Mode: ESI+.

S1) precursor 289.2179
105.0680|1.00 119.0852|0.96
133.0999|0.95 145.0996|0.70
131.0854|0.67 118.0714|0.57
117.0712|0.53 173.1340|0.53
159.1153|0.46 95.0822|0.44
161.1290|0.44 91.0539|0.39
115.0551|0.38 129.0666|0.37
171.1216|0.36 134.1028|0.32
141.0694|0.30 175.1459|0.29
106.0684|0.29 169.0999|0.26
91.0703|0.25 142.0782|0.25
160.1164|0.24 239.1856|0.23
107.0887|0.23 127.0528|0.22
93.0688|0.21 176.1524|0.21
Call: Composition C19H29O2+; not identified further. Confidence 0.90. It comes off at 403 s.
Ranked candidates for C19H28O2 [M+H]+: boldenone-m, CC12C=CC(=O)CC1CCC1C2CCC2(C)C(O)CCC12: 6%; Normethandrone, CC1(O)CCC2C3CCC4=CC(=O)CCC4C3CCC21C: 4%; Benorterone, CC12CCC(=O)C=C1CC1C2CCC2(C)C1CCC2(C)O: 4%; something else: 86%
Annotated peaks: 91.0539 = C7H7+; 93.0688 = C7H9+; 105.0680 = C8H9+; 115.0551 = C9H7+; 117.0712 = C9H9+; 119.0852 = C9H11+; 127.0528 = C10H7+; 131.0854 = C10H11+; 133.0999 = C10H13+; 141.0694 = C11H9+; 145.0996 = C11H13+; 159.1153 = C12H15+; 173.1340 = C13H17+

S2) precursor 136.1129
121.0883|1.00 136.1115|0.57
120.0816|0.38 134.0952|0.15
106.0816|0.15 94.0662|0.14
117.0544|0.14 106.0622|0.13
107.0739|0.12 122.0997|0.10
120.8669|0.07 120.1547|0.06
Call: Composition C9H14N+; not identified further. Confidence 1.00. It comes off at 404 s.
Annotated peaks: 94.0662 = C6H8N+ loss of C3H6; 120.0816 = C8H10N+ loss of CH4; 136.1115 = C9H14N+ precursor

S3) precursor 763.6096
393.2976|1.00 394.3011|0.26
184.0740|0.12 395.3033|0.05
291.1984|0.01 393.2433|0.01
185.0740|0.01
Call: Composition C44H84NaO8+; not identified further. Class: Fatty Acyls. Confidence 0.99. It comes off at 553 s.

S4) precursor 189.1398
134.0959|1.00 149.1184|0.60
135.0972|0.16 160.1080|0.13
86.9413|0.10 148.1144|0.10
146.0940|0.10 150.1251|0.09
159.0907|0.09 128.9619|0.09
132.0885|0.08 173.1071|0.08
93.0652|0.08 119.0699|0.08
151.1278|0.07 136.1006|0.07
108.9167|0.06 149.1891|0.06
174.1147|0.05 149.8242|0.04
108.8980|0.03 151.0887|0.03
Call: Composition C12H17N2+; not identified further. Confidence 0.99. It comes off at 593 s.
Annotated peaks: 134.0959 = C9H12N+ loss of C3H5N; 159.0907 = C10H11N2+ loss of C2H6; 173.1071 = C11H13N2+ loss of CH4

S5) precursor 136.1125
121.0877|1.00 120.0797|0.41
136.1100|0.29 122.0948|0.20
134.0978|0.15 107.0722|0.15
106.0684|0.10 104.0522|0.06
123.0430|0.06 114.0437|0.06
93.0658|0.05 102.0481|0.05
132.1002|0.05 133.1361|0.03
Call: Composition C9H14N+; not identified further. Confidence 0.92. It comes off at 467 s.
Annotated peaks: 120.0797 = C8H10N+ loss of CH4; 122.0948 = C8H12N+ loss of CH2

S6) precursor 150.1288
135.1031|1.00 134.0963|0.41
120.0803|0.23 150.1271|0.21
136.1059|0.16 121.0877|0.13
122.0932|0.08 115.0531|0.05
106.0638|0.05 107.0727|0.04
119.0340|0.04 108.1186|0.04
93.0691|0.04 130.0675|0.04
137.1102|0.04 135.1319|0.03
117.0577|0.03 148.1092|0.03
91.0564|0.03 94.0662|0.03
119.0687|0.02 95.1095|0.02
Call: Composition C10H16N+; not identified further. Class: Pyridines and derivatives. Confidence 1.00. It comes off at 212 s.
Annotated peaks: 93.0691 = C7H9+ loss of C3H7N; 106.0638 = C7H8N+ loss of C3H8; 120.0803 = C8H10N+ loss of C2H6; 134.0963 = C9H12N+ loss of CH4; 150.1271 = C10H16N+ precursor

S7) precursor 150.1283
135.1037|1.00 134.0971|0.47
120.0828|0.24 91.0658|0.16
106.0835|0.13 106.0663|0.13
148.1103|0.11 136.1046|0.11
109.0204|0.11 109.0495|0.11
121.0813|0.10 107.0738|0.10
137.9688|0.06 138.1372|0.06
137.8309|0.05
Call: Composition C10H16N+; not identified further. Class: Pyridines and derivatives. Confidence 1.00. It comes off at 130 s.
Annotated peaks: 106.0663 = C7H8N+ loss of C3H8; 134.0971 = C9H12N+ loss of CH4

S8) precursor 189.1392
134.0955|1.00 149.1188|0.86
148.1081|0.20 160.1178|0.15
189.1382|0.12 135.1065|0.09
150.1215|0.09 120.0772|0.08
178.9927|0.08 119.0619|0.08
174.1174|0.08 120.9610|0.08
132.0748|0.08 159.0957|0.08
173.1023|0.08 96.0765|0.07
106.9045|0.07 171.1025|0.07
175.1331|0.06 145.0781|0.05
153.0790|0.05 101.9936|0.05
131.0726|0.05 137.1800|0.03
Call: Composition C12H17N2+; not identified further. Confidence 0.99. It comes off at 662 s.
Annotated peaks: 119.0619 = C7H7N2+ loss of C5H10; 134.0955 = C9H12N+ loss of C3H5N; 189.1382 = C12H17N2+ precursor

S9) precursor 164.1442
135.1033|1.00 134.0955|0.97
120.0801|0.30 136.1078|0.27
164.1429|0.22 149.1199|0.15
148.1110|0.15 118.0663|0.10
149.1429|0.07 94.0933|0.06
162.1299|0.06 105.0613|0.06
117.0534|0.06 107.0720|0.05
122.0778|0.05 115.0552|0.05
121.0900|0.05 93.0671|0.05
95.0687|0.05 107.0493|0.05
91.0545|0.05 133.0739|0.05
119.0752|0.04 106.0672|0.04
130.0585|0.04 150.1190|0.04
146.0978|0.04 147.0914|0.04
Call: Ion C11H18N+, likely [M+H]+ of C11H17N; structure open. Confidence 0.95. It comes off at 589 s.
Annotated peaks: 91.0545 = C7H7+ loss of C4H11N; 120.0801 = C8H10N+ loss of C3H8; 134.0955 = C9H12N+ loss of C2H6; 148.1110 = C10H14N+ loss of CH4; 164.1429 = C11H18N+ precursor

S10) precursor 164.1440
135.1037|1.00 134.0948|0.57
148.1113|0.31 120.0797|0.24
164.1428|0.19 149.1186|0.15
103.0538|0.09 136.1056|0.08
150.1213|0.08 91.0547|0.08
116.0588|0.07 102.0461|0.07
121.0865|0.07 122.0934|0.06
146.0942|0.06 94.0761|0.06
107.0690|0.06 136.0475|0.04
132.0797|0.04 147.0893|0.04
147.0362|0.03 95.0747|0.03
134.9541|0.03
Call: Ion C11H18N+, likely [M+H]+ of C11H17N; structure open. Confidence 0.95. It comes off at 556 s.
Annotated peaks: 91.0547 = C7H7+ loss of C4H11N; 120.0797 = C8H10N+ loss of C3H8; 134.0948 = C9H12N+ loss of C2H6; 148.1113 = C10H14N+ loss of CH4; 164.1428 = C11H18N+ precursor

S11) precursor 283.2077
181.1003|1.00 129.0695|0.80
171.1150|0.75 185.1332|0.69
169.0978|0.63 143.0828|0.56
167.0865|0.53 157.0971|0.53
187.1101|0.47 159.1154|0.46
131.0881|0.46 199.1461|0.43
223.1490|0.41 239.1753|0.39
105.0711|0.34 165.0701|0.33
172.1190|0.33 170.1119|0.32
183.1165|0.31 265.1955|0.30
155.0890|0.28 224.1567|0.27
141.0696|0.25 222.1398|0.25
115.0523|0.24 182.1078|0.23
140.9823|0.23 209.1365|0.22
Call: Composition C20H27O+; not identified further. Confidence 1.00. It comes off at 425 s.
Annotated peaks: 105.0711 = C8H9+; 115.0523 = C9H7+; 129.0695 = C10H9+; 141.0696 = C11H9+; 159.1154 = C12H15+; 167.0865 = C13H11+; 171.1150 = C13H15+; 181.1003 = C14H13+; 183.1165 = C14H15+; 185.1332 = C14H17+ loss of C6H10O; 187.1101 = C13H15O+ loss of C7H12; 199.1461 = C15H19+ loss of C5H8O; 223.1490 = C17H19+ loss of C3H8O; 265.1955 = C20H25+ loss of H2O

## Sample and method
Species: Acropora yongei
Mass spectrometer: maXis
Material: coral tissue extract
Method: C18 UPLC, positive ESI, maXis Q-TOF
Extract: 70% methanol
Dataset: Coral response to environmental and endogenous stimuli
